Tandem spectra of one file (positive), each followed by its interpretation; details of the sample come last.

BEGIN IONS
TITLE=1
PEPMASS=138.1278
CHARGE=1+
56.0504 22 C3H6N+ (C6H10 lost)
57.0708 8 C4H9+ (C5H7N lost)
58.0660 100 C3H8N+ (C6H8 lost)
70.0659 10 C4H8N+ (C5H8 lost)
72.0816 38 C4H10N+ (C5H6 lost)
84.0814 25 C5H10N+ (C4H6 lost)
86.0970 4 C5H12N+ (C4H4 lost)
93.0375 8
136.0619 5
136.1119 5
138.1277 21 precursor
END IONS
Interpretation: Composition C9H16N+; not identified further. (p = 0.99). tR 12.4 min. Energy setting: 30.

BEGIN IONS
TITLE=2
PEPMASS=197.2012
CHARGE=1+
58.0660 2 C3H8N+ (C9H17N lost)
71.0863 22 C5H11+ (C7H14N2 lost)
72.0815 2 C4H10N+ (C8H15N lost)
74.0972 1 C4H12N+ (C8H13N lost)
81.0706 1 C6H9+ (C6H16N2 lost)
83.0862 4 C6H11+ (C6H14N2 lost)
86.0971 1 C5H12N+ (C7H13N lost)
96.0813 1 C6H10N+ (C6H15N lost)
98.0969 13 C6H12N+ (C6H13N lost)
98.9759 1
100.1125 23 C6H14N+ (C6H11N lost)
101.1157 1
113.1075 2 C6H13N2+ (C6H12 lost)
114.9828 2
125.1077 1 C7H13N2+ (C5H12 lost)
127.1230 12 C7H15N2+ (C5H10 lost)
135.9562 1
138.1278 5 C9H16N+ (C3H9N lost)
139.1226 3 C8H15N2+ (C4H10 lost)
141.1382 2
153.9670 2
155.1544 4 C9H19N2+ (C3H6 lost)
156.1386 2
158.9729 2
175.9850 2
176.9828 4
195.1858 2
197.2012 100 precursor
END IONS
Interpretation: Likely formula C12H24N2 ([M+H]+, ion C12H25N2+). (p = 0.80). tR 12.4 min. Energy setting: 30.

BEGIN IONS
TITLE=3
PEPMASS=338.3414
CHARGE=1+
57.0708 78 C4H9+
59.0613 34
69.0709 44 C5H9+
71.0861 62 C5H11+
83.0861 100 C6H11+
95.0861 58 C7H11+
97.1018 89 C7H13+
109.1014 47 C8H13+
121.1017 38 C9H13+
164.9780 46
183.2076 40
338.3421 53 precursor
END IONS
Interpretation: Composition C22H44NO+; not identified further. (p = 1.00). tR 12.3 min. Energy setting: 30.

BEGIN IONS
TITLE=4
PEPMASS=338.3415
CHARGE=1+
55.0552 42 C4H7+
57.0706 40 C4H9+
69.0707 65 C5H9+
71.0862 51 C5H11+
81.0707 55 C6H9+
83.0862 100 C6H11+
92.0749 66
92.0803 75
95.0859 70 C7H11+
97.1018 95 C7H13+
111.1170 48 C8H15+
123.1167 38 C9H15+
320.2177 40
321.3194 35
END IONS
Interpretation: Composition C22H44NO+; not identified further. (p = 0.99). tR 12.1 min. Energy setting: 30.

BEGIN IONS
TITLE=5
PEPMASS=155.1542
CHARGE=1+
57.0708 3 C4H9+ (C5H10N2 lost)
58.0660 23 C3H8N+ (C6H11N lost)
70.0659 6 C4H8N+ (C5H11N lost)
71.0863 30 C5H11+ (C4H8N2 lost)
72.0816 11 C4H10N+ (C5H9N lost)
72.0896 2
82.0658 2 C5H8N+ (C4H11N lost)
84.0814 3 C5H10N+ (C4H9N lost)
86.0971 11 C5H12N+ (C4H7N lost)
96.0813 11 C6H10N+ (C3H9N lost)
98.0970 3 C6H12N+ (C3H7N lost)
138.1278 3 C9H16N+ (NH3 lost)
153.1386 7
155.1542 100 precursor
END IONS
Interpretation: Composition C9H19N2+; not identified further. (p = 0.98). tR 12.4 min. Energy setting: 30.

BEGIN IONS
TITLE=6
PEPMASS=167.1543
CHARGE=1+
55.0552 11 C4H7+ (C6H12N2 lost)
57.0708 12 C4H9+ (C6H10N2 lost)
58.0661 5 C3H8N+ (C7H11N lost)
69.0706 5 C5H9+ (C5H10N2 lost)
70.0659 12 C4H8N+ (C6H11N lost)
71.0863 77 C5H11+ (C5H8N2 lost)
72.0816 75 C4H10N+ (C6H9N lost)
83.0862 15 C6H11+ (C4H8N2 lost)
84.0814 28 C5H10N+ (C5H9N lost)
86.0971 100 C5H12N+ (C5H7N lost)
98.0970 10 C6H12N+ (C4H7N lost)
99.0922 6 C5H11N2+ (C5H8 lost)
100.1125 86 C6H14N+ (C4H5N lost)
110.0968 24 C7H12N+ (C3H7N lost)
123.1170 44 C9H15+ (CH4N2 lost)
127.1230 6 C7H15N2+ (C3H4 lost)
128.1074 4
141.1274 52
167.1542 18 precursor
END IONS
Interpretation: Composition C10H19N2+; not identified further. (p = 0.93). tR 12.5 min. Energy setting: 30.

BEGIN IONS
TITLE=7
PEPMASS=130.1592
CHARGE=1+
56.0504 8
58.0660 43 C3H8N+ (C5H12 lost)
70.0659 10
72.0815 65 C4H10N+ (C4H10 lost)
86.0970 100 C5H12N+ (C3H8 lost)
88.1127 34 C5H14N+ (C3H6 lost)
90.0919 99
100.1125 11 C6H14N+ (C2H6 lost)
114.1280 7 C7H16N+ (CH4 lost)
115.1358 9
127.1231 32
128.1266 6
130.1591 45 precursor
END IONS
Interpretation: Composition C8H20N+; not identified further. Likely class: Organonitrogen compounds. (p = 0.95). tR 12.6 min. Energy setting: 30.
Chance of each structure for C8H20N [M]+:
  diethyl-methyl-propylazanium, CCC[N+](C)(CC)CC 0.06
  Tetraethylammonium, CC[N+](CC)(CC)CC 0.04
  other 0.90

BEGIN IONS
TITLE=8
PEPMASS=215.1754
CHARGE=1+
58.0661 10 C3H8N+ (C8H15NO2 lost)
72.9803 8
85.0400 15 C3H5N2O+ (C8H18O lost)
87.0557 11 C3H7N2O+ (C8H16O lost)
92.0769 11
99.0810 12 C6H11O+ (C5H12N2O lost)
114.0917 54 C6H12NO+ (C5H11NO lost)
128.0004 11
134.9729 9
153.1388 17 C9H17N2+ (C2H6O2 lost)
154.1217 10
154.1426 8
155.1178 64 C8H15N2O+ (C3H8O lost)
155.1541 36 C9H19N2+ (C2H4O2 lost)
155.9956 13
156.1379 16
168.1531 11
175.9851 16
194.9931 21
215.1757 100 precursor
END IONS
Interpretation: Likely formula C11H22N2O2 ([M+H]+, ion C11H23N2O2+). (p = 0.93). tR 12.3 min. Energy setting: 30.
Chance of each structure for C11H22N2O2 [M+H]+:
  CC(=O)CC(C)NCCCCNC(C)=O 0.11
  N-(4-acetamidobutyl)pentanamide, CCCCC(=O)NCCCCNC(C)=O (in silico) 0.06
  other 0.83

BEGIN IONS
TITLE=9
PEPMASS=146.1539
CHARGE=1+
58.0661 27 C3H8N+ (C5H12O lost)
60.0817 8 C3H10N+ (C5H10O lost)
62.0609 6 C2H8NO+ (C6H12 lost)
83.0498 3
86.0971 57 C5H12N+ (C3H8O lost)
87.0810 11 C5H11O+ (C3H9N lost)
87.1004 3
88.0763 7 C4H10NO+ (C4H10 lost)
88.1127 19 C5H14N+ (C3H6O lost)
92.0785 3
100.1126 22 C6H14N+ (C2H6O lost)
102.0918 12 C5H12NO+ (C3H8 lost)
102.1282 45 C6H16N+ (C2H4O lost)
103.0870 3
103.1315 7
104.1074 62 C5H14NO+ (C3H6 lost)
105.1108 3
114.1282 3 C7H16N+ (CH4O lost)
144.1381 4
144.1745 3
146.1539 100 precursor
END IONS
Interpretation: Composition C8H20NO+; not identified further. Likely class: Organonitrogen compounds. (p = 0.93). tR 12.4 min. Energy setting: 30.

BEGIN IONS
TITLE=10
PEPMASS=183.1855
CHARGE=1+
57.0708 2 C4H9+ (C7H14N2 lost)
58.0660 1 C3H8N+ (C8H15N lost)
59.0612 1 C2H7N2+ (C9H16 lost)
69.0708 2 C5H9+ (C6H14N2 lost)
71.0863 17 C5H11+ (C6H12N2 lost)
72.0817 2 C4H10N+ (C7H13N lost)
72.0895 1
83.0860 1 C6H11+ (C5H12N2 lost)
84.0814 5 C5H10N+ (C6H13N lost)
86.0970 18 C5H12N+ (C6H11N lost)
87.1003 1
98.0968 5 C6H12N+ (C5H11N lost)
98.9846 1
99.0922 1 C5H11N2+ (C6H12 lost)
100.1125 22 C6H14N+ (C5H9N lost)
101.1157 2
113.1075 2 C6H13N2+ (C5H10 lost)
124.1122 8 C8H14N+ (C3H9N lost)
125.1074 5 C7H13N2+ (C4H10 lost)
127.1230 1 C7H15N2+ (C4H8 lost)
141.1388 1 C8H17N2+ (C3H6 lost)
142.1224 1
181.1699 2
183.1855 100 precursor
END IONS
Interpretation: Composition C11H23N2+; not identified further. (p = 0.99). tR 12.4 min. Energy setting: 30.

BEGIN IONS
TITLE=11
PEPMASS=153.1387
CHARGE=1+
56.0504 4 C3H6N+ (C6H11N lost)
57.0708 9 C4H9+ (C5H8N2 lost)
58.0660 81 C3H8N+ (C6H9N lost)
70.0659 10 C4H8N+ (C5H9N lost)
71.0863 100 C5H11+ (C4H6N2 lost)
72.0816 39 C4H10N+ (C5H7N lost)
82.0657 6 C5H8N+ (C4H9N lost)
84.0814 9 C5H10N+ (C4H7N lost)
86.0971 36 C5H12N+ (C4H5N lost)
96.0813 14 C6H10N+ (C3H7N lost)
98.0970 12 C6H12N+ (C3H5N lost)
138.1277 13
153.1386 26 precursor
END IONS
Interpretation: Composition C9H17N2+; not identified further. (p = 0.99). tR 12.4 min. Energy setting: 30.

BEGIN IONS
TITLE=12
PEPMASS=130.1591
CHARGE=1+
56.0504 9
58.0660 50 C3H8N+ (C5H12 lost)
70.0659 12
72.0815 65 C4H10N+ (C4H10 lost)
86.0970 100 C5H12N+ (C3H8 lost)
88.1127 33 C5H14N+ (C3H6 lost)
90.0919 99
99.0809 4
100.1125 11 C6H14N+ (C2H6 lost)
114.1280 8 C7H16N+ (CH4 lost)
115.1358 11
127.1231 39
128.1267 9
130.1591 49 precursor
END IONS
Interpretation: Composition C8H20N+; not identified further. Likely class: Organonitrogen compounds. (p = 0.95). tR 12.4 min. Energy setting: 30.
Chance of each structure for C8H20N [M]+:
  diethyl-methyl-propylazanium, CCC[N+](C)(CC)CC 0.06
  Tetraethylammonium, CC[N+](CC)(CC)CC 0.04
  other 0.90

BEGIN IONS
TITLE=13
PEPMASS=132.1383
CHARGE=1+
58.0660 5 C3H8N+ (C4H10O lost)
72.0816 31 C4H10N+ (C3H8O lost)
73.0656 3 C4H9O+ (C3H9N lost)
86.0971 54 C5H12N+ (C2H6O lost)
87.1003 3
88.1127 11 C5H14N+ (C2H4O lost)
90.0919 49 C4H12NO+ (C3H6 lost)
93.0373 3
100.1125 5 C6H14N+ (CH4O lost)
114.1281 4 C7H16N+ (H2O lost)
115.1361 5
130.1591 19
132.1384 100 precursor
END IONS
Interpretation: Composition C7H18NO+; not identified further. Likely class: Organonitrogen compounds. (p = 0.99). tR 12.2 min. Energy setting: 30.

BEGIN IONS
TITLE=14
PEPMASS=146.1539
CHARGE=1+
58.0660 29 C3H8N+ (C5H12O lost)
60.0817 5 C3H10N+ (C5H10O lost)
62.0608 6 C2H8NO+ (C6H12 lost)
69.0707 3 C5H9+ (C3H11NO lost)
72.0815 3 C4H10N+ (C4H10O lost)
83.0499 4
86.0971 63 C5H12N+ (C3H8O lost)
87.0811 13 C5H11O+ (C3H9N lost)
87.1003 4
88.0764 8 C4H10NO+ (C4H10 lost)
88.1127 19 C5H14N+ (C3H6O lost)
92.0762 3
100.1126 24 C6H14N+ (C2H6O lost)
102.0918 17 C5H12NO+ (C3H8 lost)
102.1282 38 C6H16N+ (C2H4O lost)
103.0870 4
103.1315 6
104.1074 61 C5H14NO+ (C3H6 lost)
105.1108 3
114.1281 3 C7H16N+ (CH4O lost)
144.1383 4
146.1540 100 precursor
END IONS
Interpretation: Composition C8H20NO+; not identified further. Likely class: Organonitrogen compounds. (p = 0.93). tR 12.2 min. Energy setting: 30.

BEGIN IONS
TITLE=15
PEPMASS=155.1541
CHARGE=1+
57.0708 3 C4H9+ (C5H10N2 lost)
58.0660 23 C3H8N+ (C6H11N lost)
70.0659 6 C4H8N+ (C5H11N lost)
71.0863 30 C5H11+ (C4H8N2 lost)
72.0815 12 C4H10N+ (C5H9N lost)
72.0896 2
82.0658 2 C5H8N+ (C4H11N lost)
84.0814 3 C5H10N+ (C4H9N lost)
86.0970 10 C5H12N+ (C4H7N lost)
96.0813 11 C6H10N+ (C3H9N lost)
98.0969 3 C6H12N+ (C3H7N lost)
138.1277 4 C9H16N+ (NH3 lost)
153.1386 6
155.1542 100 precursor
END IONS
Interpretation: Composition C9H19N2+; not identified further. (p = 0.98). tR 12.2 min. Energy setting: 30.

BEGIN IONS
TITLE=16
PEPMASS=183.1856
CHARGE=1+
57.0708 2 C4H9+ (C7H14N2 lost)
58.0661 2 C3H8N+ (C8H15N lost)
59.0612 2 C2H7N2+ (C9H16 lost)
69.0707 2 C5H9+ (C6H14N2 lost)
70.0658 1 C4H8N+ (C7H15N lost)
71.0863 19 C5H11+ (C6H12N2 lost)
72.0814 2 C4H10N+ (C7H13N lost)
83.0862 1 C6H11+ (C5H12N2 lost)
84.0815 6 C5H10N+ (C6H13N lost)
86.0971 20 C5H12N+ (C6H11N lost)
87.0811 1
87.1005 1
98.0969 4 C6H12N+ (C5H11N lost)
98.9846 1
99.0921 2 C5H11N2+ (C6H12 lost)
100.1126 21 C6H14N+ (C5H9N lost)
101.1158 2
113.1077 2 C6H13N2+ (C5H10 lost)
124.1123 9 C8H14N+ (C3H9N lost)
125.1076 4 C7H13N2+ (C4H10 lost)
127.1233 1 C7H15N2+ (C4H8 lost)
141.1387 1 C8H17N2+ (C3H6 lost)
142.1227 1
155.1428 1
181.1699 2
183.1856 100 precursor
END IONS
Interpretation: Composition C11H23N2+; not identified further. (p = 0.99). tR 12.6 min. Energy setting: 30.

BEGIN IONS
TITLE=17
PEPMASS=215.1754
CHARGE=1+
69.0706 9 C5H9+ (C6H14N2O2 lost)
86.0968 13 C5H12N+ (C6H11NO2 lost)
92.0759 10
114.0918 71 C6H12NO+ (C5H11NO lost)
119.8895 9
130.1229 10 C7H16NO+ (C4H7NO lost)
153.1384 17 C9H17N2+ (C2H6O2 lost)
155.1181 48 C8H15N2O+ (C3H8O lost)
155.1542 34 C9H19N2+ (C2H4O2 lost)
156.1386 21 C9H18NO+ (C2H5NO lost)
175.9857 13
176.9826 14
194.9924 20
215.1756 100 precursor
END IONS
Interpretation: Likely formula C11H22N2O2 ([M+H]+, ion C11H23N2O2+). (p = 0.94). tR 12.5 min. Energy setting: 30.
Chance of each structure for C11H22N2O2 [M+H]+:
  CC(=O)CC(C)NCCCCNC(C)=O 0.11
  N-(4-acetamidobutyl)pentanamide, CCCCC(=O)NCCCCNC(C)=O (in silico) 0.06
  other 0.83

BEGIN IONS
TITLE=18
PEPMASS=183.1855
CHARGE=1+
57.0707 2 C4H9+ (C7H14N2 lost)
58.0661 1 C3H8N+ (C8H15N lost)
69.0706 2 C5H9+ (C6H14N2 lost)
71.0863 18 C5H11+ (C6H12N2 lost)
72.0816 2 C4H10N+ (C7H13N lost)
72.0897 1
83.0862 1 C6H11+ (C5H12N2 lost)
84.0814 5 C5H10N+ (C6H13N lost)
86.0971 19 C5H12N+ (C6H11N lost)
87.0811 1
87.1004 1
98.0969 5 C6H12N+ (C5H11N lost)
98.9846 1
99.0923 1 C5H11N2+ (C6H12 lost)
100.1126 20 C6H14N+ (C5H9N lost)
101.1158 2
113.1077 2 C6H13N2+ (C5H10 lost)
124.1122 8 C8H14N+ (C3H9N lost)
125.1074 5 C7H13N2+ (C4H10 lost)
127.1232 1 C7H15N2+ (C4H8 lost)
141.1386 1 C8H17N2+ (C3H6 lost)
142.1226 1
181.1700 1
183.1856 100 precursor
END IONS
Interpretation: Composition C11H23N2+; not identified further. (p = 0.99). tR 12.2 min. Energy setting: 30.

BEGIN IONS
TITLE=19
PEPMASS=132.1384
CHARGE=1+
58.0660 6 C3H8N+ (C4H10O lost)
72.0815 32 C4H10N+ (C3H8O lost)
73.0656 2 C4H9O+ (C3H9N lost)
86.0970 52 C5H12N+ (C2H6O lost)
87.1002 3
88.1127 14 C5H14N+ (C2H4O lost)
90.0919 51 C4H12NO+ (C3H6 lost)
100.1125 5 C6H14N+ (CH4O lost)
114.1280 4 C7H16N+ (H2O lost)
115.1360 5
130.1591 22
132.1384 100 precursor
END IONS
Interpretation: Composition C7H18NO+; not identified further. (p = 1.00). tR 12.6 min. Energy setting: 30.

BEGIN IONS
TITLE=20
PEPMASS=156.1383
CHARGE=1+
56.0504 4 C3H6N+ (C6H12O lost)
57.0708 9 C4H9+ (C5H9NO lost)
58.0660 78 C3H8N+ (C6H10O lost)
70.0659 19 C4H8N+ (C5H10O lost)
71.0863 100 C5H11+ (C4H7NO lost)
72.0815 33 C4H10N+ (C5H8O lost)
72.0896 5
82.0658 6 C5H8N+ (C4H10O lost)
84.0814 10 C5H10N+ (C4H8O lost)
86.0970 33 C5H12N+ (C4H6O lost)
96.0813 40 C6H10N+ (C3H8O lost)
98.0969 11 C6H12N+ (C3H6O lost)
138.1277 11 C9H16N+ (H2O lost)
153.1387 12
156.1383 16 precursor
END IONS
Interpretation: Likely formula C9H17NO ([M+H]+, ion C9H18NO+). (p = 0.92). tR 12.4 min. Energy setting: 30.

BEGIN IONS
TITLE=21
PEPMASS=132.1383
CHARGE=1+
58.0660 5 C3H8N+ (C4H10O lost)
72.0815 33 C4H10N+ (C3H8O lost)
73.0655 3 C4H9O+ (C3H9N lost)
73.0893 2
86.0970 54 C5H12N+ (C2H6O lost)
87.1003 3
88.1126 12 C5H14N+ (C2H4O lost)
90.0919 49 C4H12NO+ (C3H6 lost)
91.0952 3
100.1125 5 C6H14N+ (CH4O lost)
114.1280 4 C7H16N+ (H2O lost)
115.1360 5
130.1591 20
132.1383 100 precursor
END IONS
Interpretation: Composition C7H18NO+; not identified further. (p = 0.99). tR 12.4 min. Energy setting: 30.

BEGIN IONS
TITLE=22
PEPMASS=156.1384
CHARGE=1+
56.0504 5 C3H6N+ (C6H12O lost)
57.0708 10 C4H9+ (C5H9NO lost)
58.0660 77 C3H8N+ (C6H10O lost)
70.0659 17 C4H8N+ (C5H10O lost)
71.0863 100 C5H11+ (C4H7NO lost)
72.0816 33 C4H10N+ (C5H8O lost)
72.0896 6
82.0659 4 C5H8N+ (C4H10O lost)
84.0814 9 C5H10N+ (C4H8O lost)
86.0971 37 C5H12N+ (C4H6O lost)
96.0813 36 C6H10N+ (C3H8O lost)
98.0969 11 C6H12N+ (C3H6O lost)
138.1277 11 C9H16N+ (H2O lost)
153.1386 13
156.1382 14 precursor
END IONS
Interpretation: Likely formula C9H17NO ([M+H]+, ion C9H18NO+). (p = 0.91). tR 12.6 min. Energy setting: 30.

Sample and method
Sample origin: Homo sapiens
MS platform: Thermo Q Exactive Orbitrap
Material: cultured cells
Genotype: IFITM3 overexpression
Strain: THP1
Sample metadata: chromatography: Reversed phase; ACQUITY UPLC HSS T3 (150 x 2.1mm,1.8um); group: THP1 Oe-IFITM3
Data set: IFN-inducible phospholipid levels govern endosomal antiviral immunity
